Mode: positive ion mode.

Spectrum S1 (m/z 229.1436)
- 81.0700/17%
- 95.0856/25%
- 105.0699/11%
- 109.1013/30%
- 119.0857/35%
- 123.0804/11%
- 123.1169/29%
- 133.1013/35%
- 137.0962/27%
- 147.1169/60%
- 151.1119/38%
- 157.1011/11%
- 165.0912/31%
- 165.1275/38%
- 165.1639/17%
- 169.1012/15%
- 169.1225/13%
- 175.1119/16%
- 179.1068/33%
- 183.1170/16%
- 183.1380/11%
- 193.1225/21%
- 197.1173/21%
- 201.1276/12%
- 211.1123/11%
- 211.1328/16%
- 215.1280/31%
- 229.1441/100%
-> Composition C12H21O4+; not identified further. Estimated probability 1.00. It comes off at 1061 s.
Annotated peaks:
  229.1441 = C12H21O4+ (precursor)
  215.1280 = C11H19O4+ (CH2 lost)
  211.1328 = C12H19O3+ (H2O lost)
  197.1173 = C11H17O3+ (CH4O lost)
  193.1225 = C12H17O2+ (2 H2O lost)
  183.1380 = C11H19O2+ (CH2O2 lost)
  179.1068 = C11H15O2+ (CH6O2 lost)
  175.1119 = C12H15O+ (3 H2O lost)
  169.1225 = C10H17O2+ (C2H4O2 lost)
  165.1275 = C11H17O+ (CH2O2 + H2O lost)
  165.0912 = C10H13O2+ (C2H8O2 lost)
  157.1011 = C12H13+ (H8O4 lost)
  151.1119 = C10H15O+ (C2H6O3 lost)
  147.1169 = C11H15+ (CH6O4 lost)
  137.0962 = C9H13O+ (C3H8O3 lost)
  133.1013 = C10H13+ (C2H8O4 lost)
  123.1169 = C9H15+
  123.0804 = C8H11O+
  119.0857 = C9H11+
  109.1013 = C8H13+
  105.0699 = C8H9+
  95.0856 = C7H11+
  81.0700 = C6H9+

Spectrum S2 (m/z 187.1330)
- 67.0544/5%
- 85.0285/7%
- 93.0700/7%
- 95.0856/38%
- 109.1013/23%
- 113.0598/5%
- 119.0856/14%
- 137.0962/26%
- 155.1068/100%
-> Composition C10H19O3+; not identified further. May be an in-source fragment. Estimated probability 1.00. It comes off at 1062 s.
Annotated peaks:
  155.1068 = C9H15O2+ (CH4O lost)
  137.0962 = C9H13O+ (CH6O2 lost)
  119.0856 = C9H11+ (CH8O3 lost)
  113.0598 = C6H9O2+ (C4H10O lost)
  109.1013 = C8H13+ (C2H6O3 lost)
  95.0856 = C7H11+ (C3H8O3 lost)
  93.0700 = C7H9+ (C3H10O3 lost)
  85.0285 = C4H5O2+
  67.0544 = C5H7+

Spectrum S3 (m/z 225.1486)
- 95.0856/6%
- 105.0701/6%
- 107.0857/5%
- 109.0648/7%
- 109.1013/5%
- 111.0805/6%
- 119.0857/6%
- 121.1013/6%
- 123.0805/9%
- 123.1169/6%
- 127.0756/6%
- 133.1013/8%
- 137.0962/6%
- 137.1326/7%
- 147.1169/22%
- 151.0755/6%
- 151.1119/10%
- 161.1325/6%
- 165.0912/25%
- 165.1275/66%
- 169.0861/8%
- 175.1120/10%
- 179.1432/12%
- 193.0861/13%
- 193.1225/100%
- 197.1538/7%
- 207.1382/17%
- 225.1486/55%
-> Composition C13H21O3+; not identified further. Estimated probability 1.00. It comes off at 1062 s.
Annotated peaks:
  225.1486 = C13H21O3+ (precursor)
  207.1382 = C13H19O2+ (H2O lost)
  197.1538 = C12H21O2+ (CO lost)
  193.1225 = C12H17O2+ (CH4O lost)
  179.1432 = C12H19O+ (CH2O2 lost)
  175.1120 = C12H15O+ (CH6O2 lost)
  169.0861 = C9H13O3+ (C4H8 lost)
  165.1275 = C11H17O+ (C2H4O2 lost)
  165.0912 = C10H13O2+ (C3H8O lost)
  161.1325 = C12H17+ (CH2O2 + H2O lost)
  151.1119 = C10H15O+ (C3H6O2 lost)
  151.0755 = C9H11O2+ (C4H10O lost)
  147.1169 = C11H15+ (C2H6O3 lost)
  137.1326 = C10H17+ (C3H4O3 lost)
  137.0962 = C9H13O+ (C4H8O2 lost)
  133.1013 = C10H13+ (C3H8O3 lost)
  127.0756 = C7H11O2+ (C6H10O lost)
  123.1169 = C9H15+
  123.0805 = C8H11O+
  121.1013 = C9H13+
  119.0857 = C9H11+
  111.0805 = C7H11O+
  109.1013 = C8H13+
  109.0648 = C7H9O+
  107.0857 = C8H11+
  105.0701 = C8H9+
  95.0856 = C7H11+

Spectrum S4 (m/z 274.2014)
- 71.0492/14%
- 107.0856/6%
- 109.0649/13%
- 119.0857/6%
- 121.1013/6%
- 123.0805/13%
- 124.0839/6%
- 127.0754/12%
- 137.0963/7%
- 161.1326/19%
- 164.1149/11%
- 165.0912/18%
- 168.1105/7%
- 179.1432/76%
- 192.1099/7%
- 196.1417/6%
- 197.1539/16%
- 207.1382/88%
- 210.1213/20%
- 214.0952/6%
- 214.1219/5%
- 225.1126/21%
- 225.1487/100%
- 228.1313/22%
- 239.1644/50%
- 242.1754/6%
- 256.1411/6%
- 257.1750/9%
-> Likely formula C14H24O4 ([M+NH4]+, ion C14H28NO4+). Estimated probability 0.95. It comes off at 1062 s.
Annotated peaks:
  257.1750 = C14H25O4+ (NH3 lost)
  242.1754 = C13H24NO3+ (CH4O lost)
  239.1644 = C14H23O3+ (H2O + NH3 lost)
  225.1487 = C13H21O3+ (CH7NO lost)
  207.1382 = C13H19O2+ (CH9NO2 lost)
  197.1539 = C12H21O2+ (C2H7NO2 lost)
  179.1432 = C12H19O+ (C2H9NO3 lost)
  161.1326 = C12H17+
  137.0963 = C9H13O+
  127.0754 = C7H11O2+
  123.0805 = C8H11O+
  121.1013 = C9H13+
  119.0857 = C9H11+
  109.0649 = C7H9O+
  107.0856 = C8H11+
  71.0492 = C4H7O+

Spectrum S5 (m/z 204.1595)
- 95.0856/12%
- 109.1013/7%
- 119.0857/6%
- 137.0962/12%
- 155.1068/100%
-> Composition C10H22NO3+; not identified further. Estimated probability 1.00. It comes off at 1062 s.
Annotated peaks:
  155.1068 = C9H15O2+ (CH7NO lost)
  137.0962 = C9H13O+ (CH9NO2 lost)
  119.0857 = C9H11+ (CH11NO3 lost)
  109.1013 = C8H13+ (C2H9NO3 lost)
  95.0856 = C7H11+

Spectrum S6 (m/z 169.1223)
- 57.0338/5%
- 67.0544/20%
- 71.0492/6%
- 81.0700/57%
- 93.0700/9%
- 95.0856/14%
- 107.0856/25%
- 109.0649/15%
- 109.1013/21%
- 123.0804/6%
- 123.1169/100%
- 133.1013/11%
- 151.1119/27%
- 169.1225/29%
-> Composition C10H17O2+; not identified further. May be an in-source fragment. Estimated probability 1.00. It comes off at 1063 s.
Annotated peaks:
  169.1225 = C10H17O2+ (precursor)
  151.1119 = C10H15O+ (H2O lost)
  133.1013 = C10H13+ (2 H2O lost)
  123.1169 = C9H15+ (CH2O2 lost)
  123.0804 = C8H11O+ (C2H6O lost)
  109.1013 = C8H13+ (C2H4O2 lost)
  109.0649 = C7H9O+ (C3H8O lost)
  107.0856 = C8H11+ (C2H6O2 lost)
  95.0856 = C7H11+ (C3H6O2 lost)
  93.0700 = C7H9+ (C3H8O2 lost)
  81.0700 = C6H9+ (C4H8O2 lost)
  71.0492 = C4H7O+ (C6H10O lost)
  67.0544 = C5H7+
  57.0338 = C3H5O+

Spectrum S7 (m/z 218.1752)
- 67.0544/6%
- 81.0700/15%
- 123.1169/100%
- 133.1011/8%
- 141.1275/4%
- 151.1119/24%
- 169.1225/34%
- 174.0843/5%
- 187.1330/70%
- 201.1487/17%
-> Composition C11H24NO3+; not identified further. Likely class: Fatty Acyls. Estimated probability 1.00. It comes off at 1064 s.
Annotated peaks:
  201.1487 = C11H21O3+ (NH3 lost)
  187.1330 = C10H19O3+ (CH5N lost)
  169.1225 = C10H17O2+ (CH7NO lost)
  151.1119 = C10H15O+ (CH9NO2 lost)
  141.1275 = C9H17O+ (C2H7NO2 lost)
  133.1011 = C10H13+ (CH11NO3 lost)
  123.1169 = C9H15+ (C2H9NO3 lost)
  81.0700 = C6H9+
  67.0544 = C5H7+

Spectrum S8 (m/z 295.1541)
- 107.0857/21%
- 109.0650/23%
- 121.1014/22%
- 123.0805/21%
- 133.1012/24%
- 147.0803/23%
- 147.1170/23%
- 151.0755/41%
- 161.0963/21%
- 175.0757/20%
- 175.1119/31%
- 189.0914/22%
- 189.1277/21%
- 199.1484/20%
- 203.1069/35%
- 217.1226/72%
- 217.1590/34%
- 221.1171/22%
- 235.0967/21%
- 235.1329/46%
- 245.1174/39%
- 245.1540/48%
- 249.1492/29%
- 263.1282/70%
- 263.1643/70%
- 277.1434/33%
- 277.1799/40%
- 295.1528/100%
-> Composition C16H23O5+; not identified further. Estimated probability 1.00. It comes off at 1064 s.
Annotated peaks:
  295.1528 = C16H23O5+ (precursor)
  277.1434 = C16H21O4+ (H2O lost)
  263.1282 = C15H19O4+ (CH4O lost)
  249.1492 = C15H21O3+ (CH2O2 lost)
  245.1174 = C15H17O3+ (CH6O2 lost)
  235.1329 = C14H19O3+ (C2H4O2 lost)
  235.0967 = C13H15O4+ (C3H8O lost)
  221.1171 = C13H17O3+ (C3H6O2 lost)
  217.1590 = C15H21O+ (CH2O4 lost)
  217.1226 = C14H17O2+ (C2H6O3 lost)
  203.1069 = C13H15O2+ (C3H8O3 lost)
  199.1484 = C15H19+ (CH4O5 lost)
  189.1277 = C13H17O+
  189.0914 = C12H13O2+
  175.1119 = C12H15O+
  175.0757 = C11H11O2+
  161.0963 = C11H13O+
  151.0755 = C9H11O2+
  147.1170 = C11H15+
  147.0803 = C10H11O+
  133.1012 = C10H13+
  123.0805 = C8H11O+
  121.1014 = C9H13+
  109.0650 = C7H9O+
  107.0857 = C8H11+

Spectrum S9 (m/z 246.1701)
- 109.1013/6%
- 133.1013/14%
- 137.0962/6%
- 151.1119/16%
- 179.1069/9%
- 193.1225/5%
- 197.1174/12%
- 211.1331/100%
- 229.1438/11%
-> Likely formula C12H20O4 ([M+NH4]+, ion C12H24NO4+). Estimated probability 0.98. It comes off at 1065 s.
Annotated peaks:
  229.1438 = C12H21O4+ (NH3 lost)
  211.1331 = C12H19O3+ (H2O + NH3 lost)
  197.1174 = C11H17O3+ (CH7NO lost)
  193.1225 = C12H17O2+ (2 H2O + NH3 lost)
  179.1069 = C11H15O2+ (CH9NO2 lost)
  151.1119 = C10H15O+ (C2H9NO3 lost)
  137.0962 = C9H13O+
  133.1013 = C10H13+
  109.1013 = C8H13+

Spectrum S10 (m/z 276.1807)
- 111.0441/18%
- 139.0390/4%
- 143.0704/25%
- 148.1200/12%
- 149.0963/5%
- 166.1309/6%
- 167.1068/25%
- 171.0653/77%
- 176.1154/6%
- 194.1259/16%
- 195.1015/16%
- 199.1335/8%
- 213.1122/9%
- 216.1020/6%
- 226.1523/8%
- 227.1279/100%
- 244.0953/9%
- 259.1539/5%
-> Likely formula C13H22O5 ([M+NH4]+, ion C13H26NO5+). Estimated probability 0.99. It comes off at 1065 s.
Annotated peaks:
  259.1539 = C13H23O5+ (NH3 lost)
  227.1279 = C12H19O4+ (CH7NO lost)
  213.1122 = C11H17O4+ (C2H9NO lost)
  199.1335 = C11H19O3+ (C2H7NO2 lost)
  195.1015 = C11H15O3+ (C2H11NO2 lost)
  167.1068 = C10H15O2+
  149.0963 = C10H13O+
  143.0704 = C7H11O3+
  139.0390 = C7H7O3+
  111.0441 = C6H7O2+

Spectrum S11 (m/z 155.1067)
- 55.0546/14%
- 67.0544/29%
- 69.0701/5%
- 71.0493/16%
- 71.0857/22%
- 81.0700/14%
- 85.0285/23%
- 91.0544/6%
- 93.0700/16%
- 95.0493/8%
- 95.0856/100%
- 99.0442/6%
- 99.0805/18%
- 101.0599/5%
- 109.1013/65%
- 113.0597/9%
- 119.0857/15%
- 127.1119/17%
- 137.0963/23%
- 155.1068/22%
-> Composition C9H15O2+; not identified further. Estimated probability 1.00. It comes off at 1066 s.
Annotated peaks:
  155.1068 = C9H15O2+ (precursor)
  137.0963 = C9H13O+ (H2O lost)
  127.1119 = C8H15O+ (CO lost)
  119.0857 = C9H11+ (2 H2O lost)
  113.0597 = C6H9O2+ (C3H6 lost)
  109.1013 = C8H13+ (CH2O2 lost)
  101.0599 = C5H9O2+ (C4H6 lost)
  99.0805 = C6H11O+ (C3H4O lost)
  99.0442 = C5H7O2+ (C4H8 lost)
  95.0856 = C7H11+ (C2H4O2 lost)
  95.0493 = C6H7O+ (C3H8O lost)
  93.0700 = C7H9+ (C2H6O2 lost)
  91.0544 = C7H7+ (C2H8O2 lost)
  85.0285 = C4H5O2+ (C5H10 lost)
  81.0700 = C6H9+ (C3H6O2 lost)
  71.0857 = C5H11+ (C4H4O2 lost)
  71.0493 = C4H7O+ (C5H8O lost)
  69.0701 = C5H9+ (C4H6O2 lost)
  67.0544 = C5H7+ (C4H8O2 lost)
  55.0546 = C4H7+

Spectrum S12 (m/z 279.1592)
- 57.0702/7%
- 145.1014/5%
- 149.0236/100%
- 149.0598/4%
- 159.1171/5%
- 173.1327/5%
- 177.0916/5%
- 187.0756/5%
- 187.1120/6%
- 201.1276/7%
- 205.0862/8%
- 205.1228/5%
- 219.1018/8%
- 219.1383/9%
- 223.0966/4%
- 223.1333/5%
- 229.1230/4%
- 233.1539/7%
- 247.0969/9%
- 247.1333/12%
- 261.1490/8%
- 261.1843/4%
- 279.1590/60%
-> Composition C16H23O4+; not identified further. Estimated probability 1.00. It comes off at 1067 s.
Annotated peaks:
  279.1590 = C16H23O4+ (precursor)
  261.1490 = C16H21O3+ (H2O lost)
  247.1333 = C15H19O3+ (CH4O lost)
  233.1539 = C15H21O2+ (CH2O2 lost)
  229.1230 = C15H17O2+ (CH6O2 lost)
  223.1333 = C13H19O3+ (C3H4O lost)
  223.0966 = C12H15O4+ (C4H8 lost)
  219.1383 = C14H19O2+ (C2H4O2 lost)
  219.1018 = C13H15O3+ (C3H8O lost)
  205.1228 = C13H17O2+ (C3H6O2 lost)
  205.0862 = C12H13O3+ (C4H10O lost)
  201.1276 = C14H17O+ (C2H6O3 lost)
  187.1120 = C13H15O+ (C3H8O3 lost)
  177.0916 = C11H13O2+
  173.1327 = C13H17+
  159.1171 = C12H15+
  149.0598 = C9H9O2+
  149.0236 = C8H5O3+
  145.1014 = C11H13+
  57.0702 = C4H9+

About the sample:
Source given for the study: environmental samples
Preparation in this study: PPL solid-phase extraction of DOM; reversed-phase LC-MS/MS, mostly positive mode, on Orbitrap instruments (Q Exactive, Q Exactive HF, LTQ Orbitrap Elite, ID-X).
This injection: extract: PPL solid-phase extraction; method: laboratory 24; material: algae extract 15% in marine DOM
Study: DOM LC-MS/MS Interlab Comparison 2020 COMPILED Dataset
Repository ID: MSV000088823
